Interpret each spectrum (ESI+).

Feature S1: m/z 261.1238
68.0494; I=19 "C4H6N+"
70.0651; I=15 "C4H8N+"
86.0600; I=31 "C4H8NO+"
91.0542; I=3
98.0600; I=4 "C5H8NO+"
107.0492; I=6 "C7H7O+"
114.0550; I=17 "C5H8NO2+"
120.0808; I=100 "C8H10N+"
136.0759; I=11 "C8H10NO+"
170.0690; I=4
170.0969; I=2
187.1236; I=2
261.1245; I=5 "C14H17N2O3+ (precursor)"
ID: Ion C14H17N2O3+, likely [M+H]+ of C14H16N2O3; structure open. Class: Carboxylic acids and derivatives. Retention 0.6 min.
Chance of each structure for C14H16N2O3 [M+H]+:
- cyclo(Phe-4-Hyp), O=C1C(Cc2ccccc2)N=C(O)C2CC(O)CN12, p=0.30
- cyclo(tyrosyl-prolyl), O=C1NC(Cc2ccc(O)cc2)C(=O)N2CCCC12, p=0.27
- cyclo(-L-Phe-D-6-Hyp), O=C1C(Cc2ccccc2)N=C(O)C2(O)CCCN12, p=0.09
- O=C1NC(Cc2ccccc2)C(=O)N2CCC(O)C12, p=0.03
- other, p=0.31

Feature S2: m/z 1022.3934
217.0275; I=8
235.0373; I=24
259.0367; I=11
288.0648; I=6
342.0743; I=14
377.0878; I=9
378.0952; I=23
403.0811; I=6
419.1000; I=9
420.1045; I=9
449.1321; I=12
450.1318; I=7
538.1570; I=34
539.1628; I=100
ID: Not annotated. Retention 0.6 min.

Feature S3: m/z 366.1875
68.0496; I=9 "C4H6N+"
84.0445; I=10 "C4H6NO+"
98.0601; I=7 "C5H8NO+"
102.0551; I=7 "C4H8NO2+"
110.0602; I=10 "C6H8NO+"
115.0391; I=18 "C5H7O3+"
126.0551; I=11 "C6H8NO2+"
144.0657; I=33 "C6H10NO3+"
145.0974; I=8 "C6H13N2O2+"
162.0763; I=52 "C6H12NO4+"
163.1080; I=17 "C6H15N2O3+"
169.0975; I=17 "C8H13N2O2+"
187.1080; I=100 "C8H15N2O3+"
205.1186; I=89 "C8H17N2O4+"
ID: Ion C14H28N3O8+, likely [M+H]+ of C14H27N3O8; structure open. Class: Organooxygen compounds. Retention 0.7 min.

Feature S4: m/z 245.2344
58.0653; I=12 "C3H8N+"
70.0653; I=3
72.0809; I=9 "C4H10N+"
84.0809; I=19 "C5H10N+"
100.0758; I=100 "C5H10NO+"
112.1123; I=81 "C7H14N+"
129.1389; I=43 "C7H17N2+"
171.1497; I=20 "C9H19N2O+ (loss of C3H10N2)"
ID: Putatively N1-acetylspermine (C12H28N4O, [M+H]+): CC(=O)NCCCNCCCCNCCCN. Class: Carboxylic acids and derivatives. Retention 0.8 min.

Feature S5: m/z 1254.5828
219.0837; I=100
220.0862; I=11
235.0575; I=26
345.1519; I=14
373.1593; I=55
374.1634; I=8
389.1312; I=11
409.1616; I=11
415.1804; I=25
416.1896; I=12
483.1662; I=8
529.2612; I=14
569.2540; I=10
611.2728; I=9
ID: Unknown. Retention 0.8 min.

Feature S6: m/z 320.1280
70.0651; I=100 "C4H8N+"
74.0236; I=4
75.0263; I=3
84.0807; I=2
86.0600; I=7 "C4H8NO+"
127.0866; I=51
128.0706; I=2
130.0499; I=3
155.0815; I=12
166.0533; I=12 "C5H12NO3S+"
199.1079; I=8 "C9H15N2O3+"
239.1030; I=2
256.1293; I=3
263.1064; I=11 "C10H19N2O4S+ (loss of C2H3NO)"
ID: Ion C12H22N3O5S+, likely [M+H]+ of C12H21N3O5S; structure open. Class: Polypeptides. Retention 0.9 min.
Chance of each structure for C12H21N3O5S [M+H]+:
- CS(=O)CCC(NC(=O)C1CCCN1C(=O)CN)C(=O)O (in silico), p=0.22
- other, p=0.78

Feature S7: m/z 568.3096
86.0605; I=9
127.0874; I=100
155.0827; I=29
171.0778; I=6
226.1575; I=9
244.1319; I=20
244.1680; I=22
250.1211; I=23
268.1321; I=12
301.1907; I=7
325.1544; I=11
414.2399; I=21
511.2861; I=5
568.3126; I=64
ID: Unassigned. Retention 0.9 min.

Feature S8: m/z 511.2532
70.0651; I=82 "C4H8N+"
127.0866; I=83
132.0656; I=11 "C5H10NO3+"
155.0815; I=36
187.1079; I=21 "C8H15N2O3+"
208.1082; I=6 "C10H14N3O2+"
229.1185; I=100 "C10H17N2O4+"
268.1297; I=6 "C12H18N3O4+"
283.1407; I=8 "C12H19N4O4+"
286.1404; I=17 "C12H20N3O5+"
325.1508; I=8 "C14H21N4O5+"
357.1770; I=15 "C15H25N4O6+"
380.1935; I=11 "C17H26N5O5+"
511.2502; I=26 "C22H35N6O8+ (precursor)"
ID: Ion C22H35N6O8+, likely [M+H]+ of C22H34N6O8; structure open. Class: Polypeptides. Retention 0.9 min.
Chance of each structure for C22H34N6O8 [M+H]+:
- CC(NC(=O)C1CCCN1C(=O)CN)C(=O)NCC(=O)N1CCCC1C(=O)N1CC(O)CC1C(=O)O (in silico), p=0.11
- other, p=0.89

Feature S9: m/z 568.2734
86.0599; I=10 "C4H8NO+"
127.0865; I=100
155.0814; I=31
169.0971; I=8 "C8H13N2O2+"
171.0764; I=9 "C7H11N2O3+"
244.1291; I=45 "C10H18N3O4+"
250.1187; I=12 "C12H16N3O3+"
268.1292; I=15 "C12H18N3O4+"
325.1505; I=14
339.1661; I=8
414.1982; I=35 "C17H28N5O7+"
493.2392; I=9 "C22H33N6O7+ (loss of C2H5NO2)"
511.2495; I=10 "C22H35N6O8+ (loss of C2H3NO)"
568.2715; I=33 "C24H38N7O9+ (precursor)"
ID: Ion C24H38N7O9+, likely [M+H]+ of C24H37N7O9; structure open. Class: Polypeptides. Retention 1.0 min.

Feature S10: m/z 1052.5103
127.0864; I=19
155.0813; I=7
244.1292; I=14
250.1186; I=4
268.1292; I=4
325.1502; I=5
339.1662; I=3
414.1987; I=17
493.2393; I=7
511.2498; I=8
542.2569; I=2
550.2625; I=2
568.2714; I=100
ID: Not annotated. Retention 1.0 min.

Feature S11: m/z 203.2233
58.0651; I=19 "C3H8N+"
70.0650; I=3 "C4H8N+"
72.0807; I=10 "C4H10N+"
84.0807; I=40 "C5H10N+"
86.0963; I=12
112.1120; I=100
129.1387; I=40 "C7H17N2+ (loss of C3H10N2)"
ID: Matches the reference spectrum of Spermine. Formula C10H26N4, ion [M+H]+, structure C(CCNCCCN)CNCCCN. Belongs to Organic nitrogen compounds / Organonitrogen compounds. Retention 1.0 min.

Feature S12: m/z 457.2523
70.0647; I=100 "C4H8N+"
84.0439; I=9 "C4H6NO+"
86.0595; I=6 "C4H8NO+"
115.0859; I=12 "C5H11N2O+"
127.0859; I=23
140.0813; I=13 "C6H10N3O+"
155.0805; I=9
158.0918; I=13 "C6H12N3O2+"
168.0761; I=13 "C7H10N3O2+"
175.1183; I=14 "C6H15N4O2+"
212.1387; I=15 "C10H18N3O2+"
255.1445; I=30 "C11H19N4O3+"
312.1658; I=9
457.2506; I=43 "C18H33N8O6+ (precursor)"
ID: Ion C18H33N8O6+, likely [M+H]+ of C18H32N8O6; structure open. Class: Polypeptides. Retention 1.0 min.

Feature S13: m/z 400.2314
70.0651; I=100 "C4H8N+"
112.0869; I=7 "C5H10N3+"
115.0866; I=13 "C5H11N2O+"
116.0707; I=6 "C5H10NO2+"
127.0866; I=12
140.0819; I=14 "C6H10N3O+"
158.0925; I=12 "C6H12N3O2+"
169.1085; I=6 "C7H13N4O+"
175.1191; I=19 "C6H15N4O2+"
212.1396; I=9 "C10H18N3O2+"
215.1143; I=5 "C8H15N4O3+"
255.1454; I=33 "C11H19N4O3+"
312.1669; I=9 "C13H22N5O4+ (loss of C3H8N2O)"
400.2307; I=39 "C16H30N7O5+ (precursor)"
ID: Ion C16H30N7O5+, likely [M+H]+ of C16H29N7O5; structure open. Class: Polypeptides. Retention 1.0 min.

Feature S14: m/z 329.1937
60.0557; I=14
70.0652; I=100 "C4H8N+"
114.1027; I=11 "C5H12N3+"
115.0867; I=6 "C5H11N2O+"
116.0707; I=15 "C5H10NO2+"
127.0867; I=33
130.0977; I=6 "C5H12N3O+"
140.0820; I=5 "C6H10N3O+"
152.0821; I=7
155.0816; I=5
158.0926; I=12 "C6H12N3O2+"
175.1193; I=47 "C6H15N4O2+"
215.1143; I=7
329.1938; I=14 "C13H25N6O4+ (precursor)"
ID: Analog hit: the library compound | CCC(C)C(N)C(=O)N1CCCC1C(=O)NC(CCCN=C(N)N)C(=O)O | [M+H]+ | delta -56.0626 | -C4H8. That gives C13H24N6O4 ([M+H]+). The scaffold is a hypothesis. Retention 1.0 min.

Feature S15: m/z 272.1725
60.0557; I=15
70.0651; I=100 "C4H8N+"
72.0808; I=3
112.0871; I=5 "C5H10N3+"
115.0867; I=6 "C5H11N2O+"
116.0707; I=12 "C5H10NO2+"
130.0977; I=4
140.0821; I=7 "C6H10N3O+"
157.1087; I=2
158.0927; I=9 "C6H12N3O2+"
175.1194; I=43 "C6H15N4O2+ (loss of C5H7NO)"
272.1725; I=8 "C11H22N5O3+ (precursor)"
ID: Ion formula C11H22N5O3+; adduct and structure open. Class: Carboxylic acids and derivatives. Retention 1.0 min.

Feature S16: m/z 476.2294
70.0650; I=29 "C4H8N+"
115.0863; I=6 "C5H11N2O+"
127.0864; I=4
158.0922; I=5 "C6H12N3O2+"
175.1188; I=9 "C6H15N4O2+"
212.1391; I=8 "C10H18N3O2+"
241.1295; I=4
255.1450; I=31 "C11H19N4O3+"
312.1666; I=6 "C13H22N5O4+"
329.1932; I=10 "C13H25N6O4+"
385.2070; I=32
395.2037; I=11 "C17H27N6O5+ (loss of CH7NOS)"
412.2305; I=100 "C17H30N7O5+ (loss of CH4OS)"
476.2278; I=45 "C18H34N7O6S+ (precursor)"
ID: Ion C18H34N7O6S+, likely [M+H]+ of C18H33N7O6S; structure open. Class: Polypeptides. Retention 1.1 min.

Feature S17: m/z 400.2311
70.0651; I=100 "C4H8N+"
112.0869; I=5 "C5H10N3+"
115.0866; I=13 "C5H11N2O+"
116.0706; I=6 "C5H10NO2+"
127.0866; I=10
140.0819; I=16 "C6H10N3O+"
158.0925; I=14 "C6H12N3O2+"
175.1191; I=22 "C6H15N4O2+"
212.1396; I=11 "C10H18N3O2+"
215.1142; I=7 "C8H15N4O3+"
255.1454; I=43 "C11H19N4O3+"
312.1669; I=14 "C13H22N5O4+ (loss of C3H8N2O)"
383.2041; I=6 "C16H27N6O5+ (loss of NH3)"
400.2305; I=59 "C16H30N7O5+ (precursor)"
ID: Ion C16H30N7O5+, likely [M+H]+ of C16H29N7O5; structure open. Class: Polypeptides. Retention 1.1 min.

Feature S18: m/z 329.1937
60.0556; I=13
70.0651; I=100 "C4H8N+"
72.0807; I=8 "C4H10N+"
114.1026; I=9 "C5H12N3+"
115.0865; I=5 "C5H11N2O+"
116.0706; I=14 "C5H10NO2+"
127.0866; I=30
140.0819; I=5 "C6H10N3O+"
152.0820; I=6 "C7H10N3O+"
155.0815; I=6
158.0925; I=11 "C6H12N3O2+"
175.1191; I=42 "C6H15N4O2+"
215.1142; I=7 "C8H15N4O3+"
329.1935; I=13 "C13H25N6O4+ (precursor)"
ID: Ion C13H25N6O4+, likely [M+H]+ of C13H24N6O4; structure open. Class: Polypeptides. Retention 1.1 min.
Chance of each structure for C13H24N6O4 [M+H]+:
- H-Gly-Pro-Arg-OH, NCC(=O)N1CCCC1C(=O)NC(CCCN=C(N)N)C(=O)O, p=0.42
- prolylglycylarginine, NC(N)=NCCCC(NC(=O)CNC(=O)C1CCCN1)C(=O)O, p=0.04
- other, p=0.54

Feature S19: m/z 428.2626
70.0646; I=100 "C4H8N+"
72.0802; I=9 "C4H10N+"
115.0860; I=14 "C5H11N2O+"
116.0701; I=5 "C5H10NO2+"
127.0860; I=17
140.0813; I=12 "C6H10N3O+"
155.0810; I=8
158.0920; I=10 "C6H12N3O2+"
175.1186; I=18 "C6H15N4O2+"
212.1392; I=8 "C10H18N3O2+"
215.1137; I=8 "C8H15N4O3+"
255.1453; I=30 "C11H19N4O3+"
312.1674; I=17 "C13H22N5O4+"
428.2632; I=39 "C18H34N7O5+ (precursor)"
ID: Ion C18H34N7O5+, likely [M+H]+ of C18H33N7O5; structure open. Class: Polypeptides. Retention 1.1 min.
Chance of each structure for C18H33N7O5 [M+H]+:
- CC(C)C(N)C(=O)NCC(=O)N1CCCC1C(=O)NC(CCCNC(=N)N)C(=O)O (in silico), p=0.11
- other, p=0.89

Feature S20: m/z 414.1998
70.0651; I=100 "C4H8N+"
86.0600; I=16 "C4H8NO+"
127.0867; I=98
141.1025; I=4 "C7H13N2O+"
143.0818; I=6 "C6H11N2O2+"
155.0818; I=31
169.0977; I=5 "C8H13N2O2+"
171.0769; I=12 "C7H11N2O3+"
244.1304; I=12
260.1254; I=15
268.1306; I=4
301.1522; I=2
339.1681; I=2
414.2012; I=4 "C17H28N5O7+ (precursor)"
ID: Ion C17H28N5O7+, likely [M+H]+ of C17H27N5O7; structure open. Class: Polypeptides. Retention 1.1 min.
Chance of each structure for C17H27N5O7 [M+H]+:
- CC(NC(=O)CNC(=O)C1CC(O)CN1C(=O)C1CCCN1C(=O)CN)C(=O)O (in silico), p=0.14
- other, p=0.86

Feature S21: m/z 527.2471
86.0606; I=13 "C4H8NO+"
127.0875; I=100
155.0828; I=33
171.0780; I=12
203.1046; I=14 "C9H11N6+"
229.1208; I=13
242.1162; I=14 "C13H14N4O+•"
268.1323; I=11
299.1385; I=13 "C17H19N2O3+"
325.1544; I=14 "C19H21N2O3+"
368.1972; I=14 "C21H26N3O3+"
373.1764; I=16 "C20H25N2O5+"
396.1927; I=66
527.2526; I=14 "C22H35N6O9+ (precursor)"
ID: Ion C22H35N6O9+, likely [M+H]+ of C22H34N6O9; structure open. Class: Polypeptides. Retention 1.2 min.
Chance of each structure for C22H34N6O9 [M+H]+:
- NCC(=O)N1CCCC1C(=O)NC(CO)C(=O)NCC(=O)N1CCCC1C(=O)N1CC(O)CC1C(=O)O (in silico), p=0.11
- other, p=0.89

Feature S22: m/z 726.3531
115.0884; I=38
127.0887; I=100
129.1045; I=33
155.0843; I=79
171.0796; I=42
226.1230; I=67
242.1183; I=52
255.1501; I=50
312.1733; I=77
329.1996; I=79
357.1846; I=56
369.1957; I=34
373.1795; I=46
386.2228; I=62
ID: Not annotated. Retention 1.2 min.

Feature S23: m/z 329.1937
60.0557; I=13
70.0651; I=100 "C4H8N+"
114.1026; I=10 "C5H12N3+"
115.0866; I=5 "C5H11N2O+"
116.0707; I=13 "C5H10NO2+"
127.0867; I=31
130.0975; I=6 "C5H12N3O+"
140.0820; I=5 "C6H10N3O+"
152.0820; I=7
155.0816; I=6
158.0926; I=13 "C6H12N3O2+"
175.1192; I=50 "C6H15N4O2+"
215.1143; I=8
329.1937; I=19 "C13H25N6O4+ (precursor)"
ID: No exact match. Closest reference: a known compound, CCC(C)C(N)C(=O)N1CCCC1C(=O)NC(CCCN=C(N)N)C(=O)O ([M+H]+ 385.2558), shifted by -56.0626 (-C4H8). Ion C13H25N6O4+, neutral C13H24N6O4. The scaffold is a hypothesis. Retention 1.2 min.

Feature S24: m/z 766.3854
112.0868; I=5 "C5H10N3+"
127.0865; I=8
155.0813; I=6
169.1084; I=14 "C7H13N4O+"
189.0870; I=7 "C7H13N2O4+"
197.1033; I=12 "C8H13N4O2+"
268.1294; I=6 "C12H18N3O4+"
286.1403; I=27
456.2093; I=9
481.2514; I=4
553.2614; I=22 "C24H37N6O9+"
610.2825; I=5 "C26H40N7O10+"
749.3552; I=11 "C32H49N10O11+ (loss of NH3)"
766.3822; I=100 "C32H52N11O11+ (precursor)"
ID: Ion C32H52N11O11+, likely [M+H]+ of C32H51N11O11; structure open. Class: Carboxylic acids and derivatives. Retention 1.2 min.

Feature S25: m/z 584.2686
86.0601; I=12 "C4H8NO+"
127.0867; I=100
155.0816; I=31
171.0767; I=8 "C7H11N2O3+"
185.0924; I=6 "C8H13N2O3+"
250.1190; I=9 "C12H16N3O3+"
260.1245; I=40 "C10H18N3O5+"
268.1297; I=12
270.1090; I=5
325.1509; I=13
430.1933; I=29 "C17H28N5O8+"
440.1779; I=6 "C18H26N5O8+"
527.2445; I=6 "C22H35N6O9+ (loss of C2H3NO)"
584.2675; I=22 "C24H38N7O10+ (precursor)"
ID: Ion C24H38N7O10+, likely [M+H]+ of C24H37N7O10; structure open. Class: Polypeptides. Retention 1.2 min.

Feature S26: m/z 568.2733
86.0600; I=10 "C4H8NO+"
127.0866; I=100
147.0765; I=9 "C5H11N2O3+"
155.0815; I=32
171.0766; I=9 "C7H11N2O3+"
244.1294; I=75 "C10H18N3O4+"
250.1190; I=12 "C12H16N3O3+"
268.1296; I=14
301.1513; I=8 "C12H21N4O5+"
325.1508; I=11
414.1989; I=40 "C17H28N5O7+"
422.2040; I=5 "C19H28N5O6+"
511.2504; I=9 "C22H35N6O8+ (loss of C2H3NO)"
568.2728; I=36 "C24H38N7O9+ (precursor)"
ID: Ion C24H38N7O9+, likely [M+H]+ of C24H37N7O9; structure open. Class: Polypeptides. Retention 1.2 min.

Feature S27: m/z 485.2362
70.0651; I=100 "C4H8N+"
127.0866; I=49
132.0656; I=20 "C5H10NO3+"
155.0815; I=31
163.1078; I=23 "C6H15N2O3+"
171.0766; I=16 "C7H11N2O3+"
187.1078; I=48 "C8H15N2O3+"
203.1028; I=20 "C8H15N2O4+"
226.1189; I=22 "C10H16N3O3+"
242.1137; I=18 "C10H16N3O4+"
244.1293; I=15 "C10H18N3O4+"
326.1823; I=16
354.1771; I=31 "C15H24N5O5+"
357.1767; I=37 "C15H25N4O6+"
ID: Ion C20H33N6O8+, likely [M+H]+ of C20H32N6O8; structure open. Retention 1.2 min.

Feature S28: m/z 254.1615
70.0651; I=11 "C4H8N+"
98.0600; I=8 "C5H8NO+"
125.0709; I=13 "C6H9N2O+"
167.1180; I=16 "C9H15N2O+ (loss of C2H5N3O)"
194.1288; I=10 "C10H16N3O+ (loss of CH4N2O)"
195.1128; I=100 "C10H15N2O2+ (loss of CH5N3)"
237.1350; I=2
254.1612; I=18 "C11H20N5O2+ (precursor)"
ID: Ion formula C11H20N5O2+; adduct and structure open. Class: Carboxylic acids and derivatives. Retention 1.2 min.

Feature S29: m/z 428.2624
70.0651; I=100 "C4H8N+"
84.0443; I=12 "C4H6NO+"
102.0549; I=9 "C4H8NO2+"
115.0865; I=11 "C5H11N2O+"
127.0865; I=14
140.0818; I=10 "C6H10N3O+"
141.0659; I=21 "C6H9N2O2+"
159.0765; I=15 "C6H11N2O3+"
175.1190; I=19 "C6H15N4O2+"
212.1395; I=9 "C10H18N3O2+"
255.1453; I=35 "C11H19N4O3+"
312.1668; I=23 "C13H22N5O4+"
329.1932; I=13 "C13H25N6O4+ (loss of C5H9NO)"
428.2617; I=62 "C18H34N7O5+ (precursor)"
ID: Ion C18H34N7O5+, likely [M+H]+ of C18H33N7O5; structure open. Class: Polypeptides. Retention 1.3 min.

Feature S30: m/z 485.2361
70.0650; I=100 "C4H8N+"
86.0599; I=12 "C4H8NO+"
127.0865; I=16
155.0815; I=10
163.1079; I=17 "C6H15N2O3+"
171.0767; I=14 "C7H11N2O3+"
187.1081; I=11 "C8H15N2O3+"
205.1189; I=5
226.1194; I=8 "C10H16N3O3+"
242.1143; I=10 "C10H16N3O4+"
255.1459; I=4 "C11H19N4O3+"
260.1250; I=31 "C10H18N3O5+"
312.1682; I=8
357.1782; I=48
ID: Ion C20H33N6O8+, likely [M+H]+ of C20H32N6O8; structure open. Class: Polypeptides. Retention 1.3 min.

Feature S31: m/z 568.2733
86.0600; I=10 "C4H8NO+"
127.0866; I=100
155.0815; I=31
169.0973; I=8 "C8H13N2O2+"
171.0766; I=9 "C7H11N2O3+"
244.1294; I=45 "C10H18N3O4+"
250.1189; I=10 "C12H16N3O3+"
268.1296; I=15
325.1508; I=12
339.1668; I=7 "C15H23N4O5+"
414.1988; I=30 "C17H28N5O7+"
493.2396; I=6 "C22H33N6O7+ (loss of C2H5NO2)"
511.2503; I=6 "C22H35N6O8+ (loss of C2H3NO)"
568.2719; I=21 "C24H38N7O9+ (precursor)"
ID: Ion C24H38N7O9+, likely [M+H]+ of C24H37N7O9; structure open. Class: Polypeptides. Retention 1.3 min.

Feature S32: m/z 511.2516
70.0651; I=65 "C4H8N+"
127.0865; I=60
132.0655; I=11 "C5H10NO3+"
155.0814; I=29
187.1078; I=10 "C8H15N2O3+"
208.1082; I=7 "C10H14N3O2+"
226.1189; I=6 "C10H16N3O3+"
229.1184; I=100 "C10H17N2O4+"
255.1453; I=4
283.1405; I=7 "C12H19N4O4+"
286.1401; I=15 "C12H20N3O5+"
357.1768; I=5 "C15H25N4O6+"
380.1931; I=9 "C17H26N5O5+"
511.2499; I=13 "C22H35N6O8+ (precursor)"
ID: Ion C22H35N6O8+, likely [M+H]+ of C22H34N6O8; structure open. Class: Polypeptides. Retention 1.3 min.
Chance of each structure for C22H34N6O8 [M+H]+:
- CC(NC(=O)C1CCCN1C(=O)CN)C(=O)NCC(=O)N1CCCC1C(=O)N1CC(O)CC1C(=O)O (in silico), p=0.11
- other, p=0.89

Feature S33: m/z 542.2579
71.0685; I=9
127.0866; I=100
128.0900; I=14
141.1022; I=10 "C7H13N2O+"
155.0815; I=39
169.0972; I=15 "C8H13N2O2+"
217.1186; I=16 "C9H17N2O4+"
224.1033; I=18 "C10H14N3O3+"
226.1187; I=14 "C10H16N3O3+"
242.1138; I=9 "C10H16N3O4+"
244.1293; I=67 "C10H18N3O4+"
301.1511; I=22 "C12H21N4O5+"
388.1891; I=11
542.2585; I=20 "C22H36N7O9+ (precursor)"
ID: Ion C22H36N7O9+, likely [M+H]+ of C22H35N7O9; structure open. Class: Polypeptides. Retention 1.3 min.
Chance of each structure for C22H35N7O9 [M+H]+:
- CC(NC(=O)C1CCCN1C(=O)CNC(=O)C(CO)NC(=O)C1CCCN1C(=O)CN)C(=O)NCC(=O)O (in silico), p=0.15
- other, p=0.85

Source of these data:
Organism: Burkholderia
Instrument: Orbitrap ID-X
Method: Orbitrap ID-X LC-MS/MS
Medium: 2S4G
Extract: XAD resin
Study: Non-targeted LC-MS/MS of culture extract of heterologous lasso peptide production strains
